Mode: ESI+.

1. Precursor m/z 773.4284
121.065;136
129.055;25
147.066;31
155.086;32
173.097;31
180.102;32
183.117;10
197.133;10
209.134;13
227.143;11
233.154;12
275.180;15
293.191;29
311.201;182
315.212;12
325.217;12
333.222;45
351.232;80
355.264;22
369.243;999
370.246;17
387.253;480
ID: Unknown. Observed at 1113 s.

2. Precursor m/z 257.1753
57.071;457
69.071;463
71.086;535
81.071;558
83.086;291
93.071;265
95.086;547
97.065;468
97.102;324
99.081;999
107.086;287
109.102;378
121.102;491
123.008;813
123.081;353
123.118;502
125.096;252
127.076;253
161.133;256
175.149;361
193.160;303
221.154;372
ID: Ion formula C14H25O4+; adduct and structure open. Observed at 1125 s.
Peak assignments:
  221.154: C14H21O2+ (loss of 2 H2O)
  193.160: C13H21O+ (loss of CH2O2 + H2O)
  175.149: C13H19+ (loss of CH6O4)
  161.133: C12H17+ (loss of C2H8O4)
  127.076: C7H11O2+
  125.096: C8H13O+
  123.118: C9H15+
  123.081: C8H11O+
  121.102: C9H13+
  109.102: C8H13+
  107.086: C8H11+
  99.081: C6H11O+
  97.102: C7H13+
  97.065: C6H9O+
  95.086: C7H11+
  93.071: C7H9+
  83.086: C6H11+
  81.071: C6H9+
  71.086: C5H11+
  69.071: C5H9+
  57.071: C4H9+

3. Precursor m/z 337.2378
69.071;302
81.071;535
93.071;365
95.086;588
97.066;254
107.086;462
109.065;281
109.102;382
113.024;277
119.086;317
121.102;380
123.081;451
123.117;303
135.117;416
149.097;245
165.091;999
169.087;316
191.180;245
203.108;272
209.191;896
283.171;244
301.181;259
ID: Ion C20H33O4+, likely [M+H]+ of C20H32O4; structure open. Observed at 1121 s.
Peak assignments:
  209.191: C14H25O+
  191.180: C14H23+
  169.087: C9H13O3+
  165.091: C10H13O2+
  149.097: C10H13O+
  135.117: C10H15+
  123.117: C9H15+
  123.081: C8H11O+
  121.102: C9H13+
  119.086: C9H11+
  113.024: C5H5O3+
  109.102: C8H13+
  109.065: C7H9O+
  107.086: C8H11+
  97.066: C6H9O+
  95.086: C7H11+
  93.071: C7H9+
  81.071: C6H9+
  69.071: C5H9+

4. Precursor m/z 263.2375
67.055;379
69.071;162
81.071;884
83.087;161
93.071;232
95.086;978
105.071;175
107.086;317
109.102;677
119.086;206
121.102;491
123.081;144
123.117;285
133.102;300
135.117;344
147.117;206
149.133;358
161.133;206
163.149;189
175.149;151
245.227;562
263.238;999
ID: Ion formula C18H31O+; adduct and structure open. Likely class: Fatty Acyls. Observed at 1108 s.
Peak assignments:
  263.238: C18H31O+ (precursor)
  245.227: C18H29+ (loss of H2O)
  175.149: C13H19+ (loss of C5H12O)
  163.149: C12H19+
  161.133: C12H17+
  149.133: C11H17+
  147.117: C11H15+
  135.117: C10H15+
  133.102: C10H13+
  123.117: C9H15+
  123.081: C8H11O+
  121.102: C9H13+
  119.086: C9H11+
  109.102: C8H13+
  107.086: C8H11+
  105.071: C8H9+
  95.086: C7H11+
  93.071: C7H9+
  83.087: C6H11+
  81.071: C6H9+
  69.071: C5H9+
  67.055: C5H7+

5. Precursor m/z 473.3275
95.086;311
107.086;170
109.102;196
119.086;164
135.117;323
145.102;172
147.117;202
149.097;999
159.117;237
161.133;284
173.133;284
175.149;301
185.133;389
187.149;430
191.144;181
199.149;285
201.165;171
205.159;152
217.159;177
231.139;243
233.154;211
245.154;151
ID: Level 3: related to the [M+H]+ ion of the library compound, C=C(C)C1CCC2(C(=O)O)CCC3(C)C(CCC4C5(C)CCC(=O)C(C)(C)C5C(O)CC43C)C12, with +O -CH2 (+1.9793 Da). Likely C29H44O5, observed as [M+H]+. The scaffold is a hypothesis. Observed at 1111 s.
Peak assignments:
  233.154: C15H21O2+
  217.159: C15H21O+
  205.159: C14H21O+
  201.165: C15H21+
  199.149: C15H19+
  191.144: C13H19O+
  187.149: C14H19+
  185.133: C14H17+
  175.149: C13H19+
  173.133: C13H17+
  161.133: C12H17+
  159.117: C12H15+
  149.097: C10H13O+
  147.117: C11H15+
  145.102: C11H13+
  135.117: C10H15+
  119.086: C9H11+
  109.102: C8H13+
  107.086: C8H11+
  95.086: C7H11+

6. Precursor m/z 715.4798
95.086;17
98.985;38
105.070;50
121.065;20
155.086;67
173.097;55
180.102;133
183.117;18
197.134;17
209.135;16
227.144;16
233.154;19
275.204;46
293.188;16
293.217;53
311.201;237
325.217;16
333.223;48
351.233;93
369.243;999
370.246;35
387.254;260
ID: Not annotated. Observed at 1115 s.

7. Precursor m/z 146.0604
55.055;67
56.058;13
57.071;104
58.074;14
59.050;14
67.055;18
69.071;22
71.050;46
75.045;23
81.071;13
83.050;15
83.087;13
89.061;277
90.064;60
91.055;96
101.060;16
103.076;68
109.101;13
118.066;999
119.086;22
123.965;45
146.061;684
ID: Ion formula C9H8NO+; adduct and structure open. Observed at 1120 s.
Peak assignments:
  146.061: C9H8NO+ (precursor)
  118.066: C8H8N+ (loss of CO)
  91.055: C7H7+ (loss of C2HNO)

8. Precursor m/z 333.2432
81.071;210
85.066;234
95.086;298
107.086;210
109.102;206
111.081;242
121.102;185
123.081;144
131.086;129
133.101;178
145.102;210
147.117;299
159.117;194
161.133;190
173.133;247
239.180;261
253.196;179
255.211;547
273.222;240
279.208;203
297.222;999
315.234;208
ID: Ion C21H33O3+, likely [M+H]+ of C21H32O3; structure open. Likely class: Steroids and steroid derivatives. Observed at 1106 s.
Peak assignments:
  315.234: C21H31O2+ (loss of H2O)
  297.222: C21H29O+ (loss of 2 H2O)
  273.222: C19H29O+ (loss of C2H4O2)
  255.211: C19H27+ (loss of C2H6O3)
  253.196: C19H25+ (loss of C2H8O3)
  173.133: C13H17+
  161.133: C12H17+
  159.117: C12H15+
  147.117: C11H15+
  145.102: C11H13+
  133.101: C10H13+
  131.086: C10H11+
  123.081: C8H11O+
  121.102: C9H13+
  111.081: C7H11O+
  109.102: C8H13+
  107.086: C8H11+
  95.086: C7H11+
  85.066: C5H9O+
  81.071: C6H9+
Structure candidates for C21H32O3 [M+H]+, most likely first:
  0.30 11alpha-Hydroxy-5beta-pregnane-3,20-dione, CC(=O)C1CCC2C3CCC4CC(=O)CCC4(C)C3C(O)CC12C
  0.13 CC(=O)C1CCC2C3CCC4CC(O)CCC4(C)C3C3OC3C12C
  0.05 12-hydroxypregnane-3,20-dione, CC(=O)C1CCC2C3CCC4CC(=O)CCC4(C)C3CC(O)C12C
  0.03 5beta-dihydrodeoxycorticosterone, CC12CCC(=O)CC1CCC1C2CCC2(C)C(C(=O)CO)CCC12
  0.49 other

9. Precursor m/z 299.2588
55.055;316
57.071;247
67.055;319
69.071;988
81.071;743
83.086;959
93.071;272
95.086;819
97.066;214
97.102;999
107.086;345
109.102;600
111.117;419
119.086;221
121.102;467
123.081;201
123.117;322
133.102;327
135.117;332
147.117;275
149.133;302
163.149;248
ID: Ion formula C18H35O3+; adduct and structure open. Likely class: Fatty Acyls. Observed at 1105 s.
Peak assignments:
  163.149: C12H19+
  149.133: C11H17+
  147.117: C11H15+
  135.117: C10H15+
  133.102: C10H13+
  123.117: C9H15+
  123.081: C8H11O+
  121.102: C9H13+
  119.086: C9H11+
  111.117: C8H15+
  109.102: C8H13+
  107.086: C8H11+
  97.102: C7H13+
  97.066: C6H9O+
  95.086: C7H11+
  93.071: C7H9+
  83.086: C6H11+
  81.071: C6H9+
  69.071: C5H9+
  67.055: C5H7+
  57.071: C4H9+
  55.055: C4H7+

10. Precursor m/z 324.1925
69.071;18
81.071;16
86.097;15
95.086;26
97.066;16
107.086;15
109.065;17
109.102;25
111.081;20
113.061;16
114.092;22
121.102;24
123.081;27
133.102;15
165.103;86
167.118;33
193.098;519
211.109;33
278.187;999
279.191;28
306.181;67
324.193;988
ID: Ion C16H26N3O4+, likely [M+H]+ of C16H25N3O4; structure open. Likely class: Carboxylic acids and derivatives. Observed at 1121 s.
Peak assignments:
  324.193: C16H26N3O4+ (precursor)
  278.187: C15H24N3O2+ (loss of CH2O2)
  193.098: C10H13N2O2+
  165.103: C9H13N2O+

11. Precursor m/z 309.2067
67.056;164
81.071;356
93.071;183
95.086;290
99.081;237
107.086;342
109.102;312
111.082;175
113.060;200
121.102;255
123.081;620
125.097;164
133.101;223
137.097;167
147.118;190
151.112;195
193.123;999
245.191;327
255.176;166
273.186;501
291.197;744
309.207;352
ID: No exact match. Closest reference: FA 18:2;O3 ([M+H-2H2O]+ 293.2111), shifted by +15.9949 (+O). Ion formula C18H29O4+. The formula is firmer than the structure. Observed at 1120 s.
Peak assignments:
  309.207: C18H29O4+ (precursor)
  291.197: C18H27O3+ (loss of H2O)
  273.186: C18H25O2+ (loss of 2 H2O)
  255.176: C18H23O+ (loss of 3 H2O)
  245.191: C17H25O+ (loss of CH2O2 + H2O)
  151.112: C10H15O+
  147.118: C11H15+
  137.097: C9H13O+
  133.101: C10H13+
  125.097: C8H13O+
  123.081: C8H11O+
  121.102: C9H13+
  113.060: C6H9O2+
  111.082: C7H11O+
  109.102: C8H13+
  107.086: C8H11+
  99.081: C6H11O+
  95.086: C7H11+
  93.071: C7H9+
  81.071: C6H9+
  67.056: C5H7+

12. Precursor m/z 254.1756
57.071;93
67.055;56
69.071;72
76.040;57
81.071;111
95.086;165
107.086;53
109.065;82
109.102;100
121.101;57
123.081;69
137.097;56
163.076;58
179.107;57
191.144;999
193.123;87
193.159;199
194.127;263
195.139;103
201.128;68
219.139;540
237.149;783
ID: Ion formula C14H24NO3+; adduct and structure open. Observed at 1119 s.
Peak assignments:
  237.149: C14H21O3+ (loss of NH3)
  219.139: C14H19O2+ (loss of H2O + NH3)
  201.128: C14H17O+ (loss of 2 H2O + NH3)
  195.139: C12H19O2+ (loss of C2H5NO)
  193.159: C13H21O+ (loss of CH3NO2)
  193.123: C12H17O2+ (loss of C2H7NO)
  191.144: C13H19O+ (loss of CH5NO2)
  179.107: C11H15O2+ (loss of C3H9NO)
  137.097: C9H13O+
  123.081: C8H11O+
  121.101: C9H13+
  109.102: C8H13+
  109.065: C7H9O+
  107.086: C8H11+
  95.086: C7H11+
  81.071: C6H9+
  69.071: C5H9+
  67.055: C5H7+
  57.071: C4H9+

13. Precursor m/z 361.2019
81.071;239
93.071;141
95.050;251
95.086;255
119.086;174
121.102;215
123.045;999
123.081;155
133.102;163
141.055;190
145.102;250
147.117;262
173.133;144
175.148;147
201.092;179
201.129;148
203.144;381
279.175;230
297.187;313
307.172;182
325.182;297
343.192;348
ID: Ion formula C21H29O5+; adduct and structure open. Likely class: Prenol lipids. Observed at 1117 s.
Peak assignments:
  343.192: C21H27O4+ (loss of H2O)
  325.182: C21H25O3+ (loss of 2 H2O)
  307.172: C21H23O2+ (loss of 3 H2O)
  297.187: C20H25O2+ (loss of CH2O2 + H2O)
  279.175: C20H23O+ (loss of CH6O4)
  203.144: C14H19O+
  201.129: C14H17O+
  201.092: C13H13O2+
  175.148: C13H19+
  173.133: C13H17+
  147.117: C11H15+
  145.102: C11H13+
  141.055: C7H9O3+
  133.102: C10H13+
  123.081: C8H11O+
  123.045: C7H7O2+
  121.102: C9H13+
  119.086: C9H11+
  95.086: C7H11+
  95.050: C6H7O+
  93.071: C7H9+
  81.071: C6H9+

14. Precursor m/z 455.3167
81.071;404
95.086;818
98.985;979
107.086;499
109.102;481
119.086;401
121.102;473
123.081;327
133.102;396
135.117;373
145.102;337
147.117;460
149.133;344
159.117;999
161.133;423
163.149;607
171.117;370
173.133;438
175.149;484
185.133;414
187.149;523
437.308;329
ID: Ion formula C29H43O4+; adduct and structure open. Observed at 1113 s.
Peak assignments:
  437.308: C29H41O3+ (loss of H2O)
  187.149: C14H19+
  185.133: C14H17+
  175.149: C13H19+
  173.133: C13H17+
  171.117: C13H15+
  163.149: C12H19+
  161.133: C12H17+
  159.117: C12H15+
  149.133: C11H17+
  147.117: C11H15+
  145.102: C11H13+
  135.117: C10H15+
  133.102: C10H13+
  123.081: C8H11O+
  121.102: C9H13+
  119.086: C9H11+
  109.102: C8H13+
  107.086: C8H11+
  95.086: C7H11+
  81.071: C6H9+

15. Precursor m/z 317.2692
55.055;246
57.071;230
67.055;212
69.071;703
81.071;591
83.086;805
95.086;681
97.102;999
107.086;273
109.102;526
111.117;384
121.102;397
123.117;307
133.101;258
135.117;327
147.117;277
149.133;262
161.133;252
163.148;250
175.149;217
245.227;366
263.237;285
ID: Ion C18H37O4+, likely [M+H]+ of C18H36O4; structure open. Likely class: Fatty Acyls. Observed at 1116 s.
Peak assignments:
  263.237: C18H31O+ (loss of 3 H2O)
  245.227: C18H29+ (loss of H8O4)
  163.148: C12H19+
  161.133: C12H17+
  149.133: C11H17+
  147.117: C11H15+
  135.117: C10H15+
  133.101: C10H13+
  123.117: C9H15+
  121.102: C9H13+
  111.117: C8H15+
  109.102: C8H13+
  107.086: C8H11+
  97.102: C7H13+
  95.086: C7H11+
  83.086: C6H11+
  81.071: C6H9+
  69.071: C5H9+
  67.055: C5H7+
  57.071: C4H9+
  55.055: C4H7+

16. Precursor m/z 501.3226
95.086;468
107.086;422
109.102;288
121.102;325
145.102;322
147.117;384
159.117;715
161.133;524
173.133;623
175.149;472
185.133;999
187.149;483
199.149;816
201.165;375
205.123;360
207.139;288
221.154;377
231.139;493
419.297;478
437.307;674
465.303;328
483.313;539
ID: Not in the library, but it fragments like ilexgeninA (CC1CCC2(C(=O)O)CCC3(C)C(=CCC4C5(C)CCC(O)C(C)(C(=O)O)C5CCC43C)C2C1(C)O) offset by -2.0157 = -H2. Formula C30H44O6, [M+H]+. The formula is firmer than the structure. Observed at 1113 s.
Peak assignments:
  483.313: C30H43O5+ (loss of H2O)
  465.303: C30H41O4+ (loss of 2 H2O)
  437.307: C29H41O3+ (loss of CH2O2 + H2O)
  419.297: C29H39O2+ (loss of CH6O4)
  221.154: C14H21O2+
  201.165: C15H21+
  199.149: C15H19+
  187.149: C14H19+
  185.133: C14H17+
  175.149: C13H19+
  173.133: C13H17+
  161.133: C12H17+
  159.117: C12H15+
  147.117: C11H15+
  145.102: C11H13+
  121.102: C9H13+
  109.102: C8H13+
  107.086: C8H11+
  95.086: C7H11+

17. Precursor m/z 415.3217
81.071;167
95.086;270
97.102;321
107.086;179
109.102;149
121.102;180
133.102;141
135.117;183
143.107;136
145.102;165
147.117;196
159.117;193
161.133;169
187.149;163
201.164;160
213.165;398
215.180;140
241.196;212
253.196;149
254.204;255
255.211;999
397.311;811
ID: Ion formula C27H43O3+; adduct and structure open. Likely class: Steroids and steroid derivatives. Observed at 1109 s.
Peak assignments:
  397.311: C27H41O2+ (loss of H2O)
  255.211: C19H27+
  254.204: C19H26+•
  253.196: C19H25+
  241.196: C18H25+
  215.180: C16H23+
  213.165: C16H21+
  201.164: C15H21+
  187.149: C14H19+
  161.133: C12H17+
  159.117: C12H15+
  147.117: C11H15+
  145.102: C11H13+
  143.107: C8H15O2+
  135.117: C10H15+
  133.102: C10H13+
  121.102: C9H13+
  109.102: C8H13+
  107.086: C8H11+
  97.102: C7H13+
  95.086: C7H11+
  81.071: C6H9+

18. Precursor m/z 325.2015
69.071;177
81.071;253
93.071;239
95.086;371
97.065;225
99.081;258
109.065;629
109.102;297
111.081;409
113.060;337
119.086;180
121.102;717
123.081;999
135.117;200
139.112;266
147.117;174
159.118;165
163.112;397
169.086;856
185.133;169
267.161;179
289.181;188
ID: Ion formula C18H29O5+; adduct and structure open. Observed at 1109 s.
Peak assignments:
  289.181: C18H25O3+ (loss of 2 H2O)
  267.161: C15H23O4+ (loss of C3H6O)
  169.086: C9H13O3+
  163.112: C11H15O+
  159.118: C12H15+
  147.117: C11H15+
  139.112: C9H15O+
  135.117: C10H15+
  123.081: C8H11O+
  121.102: C9H13+
  119.086: C9H11+
  113.060: C6H9O2+
  111.081: C7H11O+
  109.102: C8H13+
  109.065: C7H9O+
  99.081: C6H11O+
  97.065: C6H9O+
  95.086: C7H11+
  93.071: C7H9+
  81.071: C6H9+
  69.071: C5H9+

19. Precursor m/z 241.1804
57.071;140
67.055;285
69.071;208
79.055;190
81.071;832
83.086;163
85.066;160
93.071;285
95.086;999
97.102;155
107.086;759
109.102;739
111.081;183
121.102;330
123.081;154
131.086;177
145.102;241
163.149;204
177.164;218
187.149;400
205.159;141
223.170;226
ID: Level 3: related to the [M+H-H2O]+ ion of 8-hydroxy-8-(3-octyloxiran-2-yl)octanoic acid, CCCCCCCCC1OC1C(O)CCCCCCC(=O)O, with -C4H8 (-56.0626 Da). Ion formula C14H25O3+. Treat the relationship as a lead only. Observed at 1110 s.
Peak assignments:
  223.170: C14H23O2+ (loss of H2O)
  205.159: C14H21O+ (loss of 2 H2O)
  187.149: C14H19+ (loss of 3 H2O)
  177.164: C13H21+ (loss of CH2O2 + H2O)
  131.086: C10H11+
  123.081: C8H11O+
  121.102: C9H13+
  111.081: C7H11O+
  109.102: C8H13+
  107.086: C8H11+
  97.102: C7H13+
  95.086: C7H11+
  93.071: C7H9+
  85.066: C5H9O+
  83.086: C6H11+
  81.071: C6H9+
  79.055: C6H7+
  69.071: C5H9+
  67.055: C5H7+
  57.071: C4H9+

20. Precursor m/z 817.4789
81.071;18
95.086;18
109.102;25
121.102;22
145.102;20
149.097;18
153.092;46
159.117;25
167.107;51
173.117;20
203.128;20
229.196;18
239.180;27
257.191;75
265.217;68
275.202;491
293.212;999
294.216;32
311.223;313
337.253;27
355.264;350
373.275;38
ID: Unknown. Observed at 1115 s.

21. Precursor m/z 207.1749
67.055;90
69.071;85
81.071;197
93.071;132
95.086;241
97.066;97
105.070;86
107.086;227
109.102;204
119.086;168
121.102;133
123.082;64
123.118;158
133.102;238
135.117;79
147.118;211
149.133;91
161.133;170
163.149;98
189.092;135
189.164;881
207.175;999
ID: Ion formula C14H23O+; adduct and structure open. Observed at 1118 s.
Peak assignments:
  207.175: C14H23O+ (precursor)
  189.164: C14H21+ (loss of H2O)
  163.149: C12H19+ (loss of C2H4O)
  161.133: C12H17+ (loss of C2H6O)
  149.133: C11H17+ (loss of C3H6O)
  147.118: C11H15+ (loss of C3H8O)
  135.117: C10H15+ (loss of C4H8O)
  133.102: C10H13+ (loss of C4H10O)
  123.118: C9H15+ (loss of C5H8O)
  123.082: C8H11O+ (loss of C6H12)
  121.102: C9H13+ (loss of C5H10O)
  119.086: C9H11+ (loss of C5H12O)
  109.102: C8H13+ (loss of C6H10O)
  107.086: C8H11+
  105.070: C8H9+
  97.066: C6H9O+
  95.086: C7H11+
  93.071: C7H9+
  81.071: C6H9+
  69.071: C5H9+
  67.055: C5H7+

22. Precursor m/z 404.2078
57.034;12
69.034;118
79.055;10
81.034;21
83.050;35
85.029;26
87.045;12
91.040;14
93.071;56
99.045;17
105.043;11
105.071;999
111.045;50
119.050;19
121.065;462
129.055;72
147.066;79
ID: Ion C22H30NO6+, likely [M+NH4]+ of C22H26O6; structure open. Observed at 1111 s.
Peak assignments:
  147.066: C6H11O4+
  129.055: C6H9O3+
  121.065: C8H9O+
  111.045: C6H7O2+
  105.071: C8H9+
  93.071: C7H9+
  69.034: C4H5O+
Structure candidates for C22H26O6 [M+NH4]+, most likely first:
  0.47 Cc1ccc(C2OC3COC(c4ccc(C)cc4)OC3C(C(O)CO)O2)cc1
  0.09 Cc1ccc(C2OCC(C(O)C(O)C3COC(c4ccc(C)cc4)O3)O2)cc1
  0.04 Cc1ccccc1C1OC2COC(c3ccccc3C)OC2C(C(O)CO)O1
  0.03 Cc1ccc(C2OCC(C3OC(c4ccc(C)cc4)OC3C(O)CO)O2)cc1
  0.37 other

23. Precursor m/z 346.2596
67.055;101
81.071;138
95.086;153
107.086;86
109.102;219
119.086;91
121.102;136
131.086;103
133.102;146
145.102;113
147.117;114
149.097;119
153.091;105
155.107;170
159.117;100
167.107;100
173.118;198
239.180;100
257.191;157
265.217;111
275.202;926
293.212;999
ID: Ion C18H36NO5+, likely [M+NH4]+ of C18H32O5; structure open. Observed at 1114 s.
Peak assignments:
  293.212: C18H29O3+ (loss of 2 H2O + NH3)
  275.202: C18H27O2+ (loss of H9NO3)
  265.217: C17H29O2+ (loss of CH7NO3)
  257.191: C18H25O+ (loss of H11NO4)
  173.118: C9H17O3+
  167.107: C10H15O2+
  159.117: C12H15+
  155.107: C9H15O2+
  153.091: C9H13O2+
  149.097: C10H13O+
  147.117: C11H15+
  145.102: C11H13+
  133.102: C10H13+
  131.086: C10H11+
  121.102: C9H13+
  119.086: C9H11+
  109.102: C8H13+
  107.086: C8H11+
  95.086: C7H11+
  81.071: C6H9+
  67.055: C5H7+

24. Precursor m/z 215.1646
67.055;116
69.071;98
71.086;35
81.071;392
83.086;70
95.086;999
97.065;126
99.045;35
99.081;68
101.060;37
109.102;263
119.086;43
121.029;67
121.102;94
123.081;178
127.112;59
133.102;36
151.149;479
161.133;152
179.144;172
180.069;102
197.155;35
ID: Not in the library, but it fragments like 3-Hydroxydecanoic acid (CCCCCCCC(O)CC(=O)O) offset by +26.0157 = +C2H2. Formula C12H22O3, [M+H]+. The formula is firmer than the structure. Observed at 1113 s.
Peak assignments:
  179.144: C12H19O+ (loss of 2 H2O)
  161.133: C12H17+ (loss of 3 H2O)
  133.102: C10H13+ (loss of C2H10O3)
  121.102: C9H13+ (loss of C3H10O3)
  119.086: C9H11+ (loss of C3H12O3)
  109.102: C8H13+
  101.060: C5H9O2+
  99.081: C6H11O+
  99.045: C5H7O2+
  97.065: C6H9O+
  95.086: C7H11+
  83.086: C6H11+
  81.071: C6H9+
  71.086: C5H11+
  69.071: C5H9+
  67.055: C5H7+

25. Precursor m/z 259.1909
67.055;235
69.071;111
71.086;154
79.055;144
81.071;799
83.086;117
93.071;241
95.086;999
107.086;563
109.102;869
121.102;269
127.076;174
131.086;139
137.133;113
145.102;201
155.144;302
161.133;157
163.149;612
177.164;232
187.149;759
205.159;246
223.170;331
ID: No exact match. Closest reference: 8-hydroxy-8-(3-octyloxiran-2-yl)octanoic acid, CCCCCCCCC1OC1C(O)CCCCCCC(=O)O ([M+H]+ 315.2530), shifted by -56.0626 (-C4H8). Formula C14H26O4, [M+H]+. The scaffold is a hypothesis. Observed at 1106 s.
Peak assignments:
  223.170: C14H23O2+ (loss of 2 H2O)
  205.159: C14H21O+ (loss of 3 H2O)
  187.149: C14H19+ (loss of H8O4)
  177.164: C13H21+ (loss of CH6O4)
  161.133: C12H17+ (loss of C2H10O4)
  155.144: C10H19O+
  137.133: C10H17+
  131.086: C10H11+
  121.102: C9H13+
  109.102: C8H13+
  107.086: C8H11+
  95.086: C7H11+
  93.071: C7H9+
  83.086: C6H11+
  81.071: C6H9+
  79.055: C6H7+
  67.055: C5H7+

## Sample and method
Organism or sample type: Mus musculus
Acquired on: Q-Exactive
Preparation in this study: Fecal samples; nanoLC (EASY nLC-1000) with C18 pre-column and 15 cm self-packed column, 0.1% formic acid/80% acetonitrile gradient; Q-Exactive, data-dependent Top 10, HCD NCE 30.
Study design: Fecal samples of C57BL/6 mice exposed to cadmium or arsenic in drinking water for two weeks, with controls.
Material: feces
Strain: C57BL/6
Method: nanoLC Q-Exactive positive DDA
Time: 2 weeks exposure
Medium: drinking water
Dataset: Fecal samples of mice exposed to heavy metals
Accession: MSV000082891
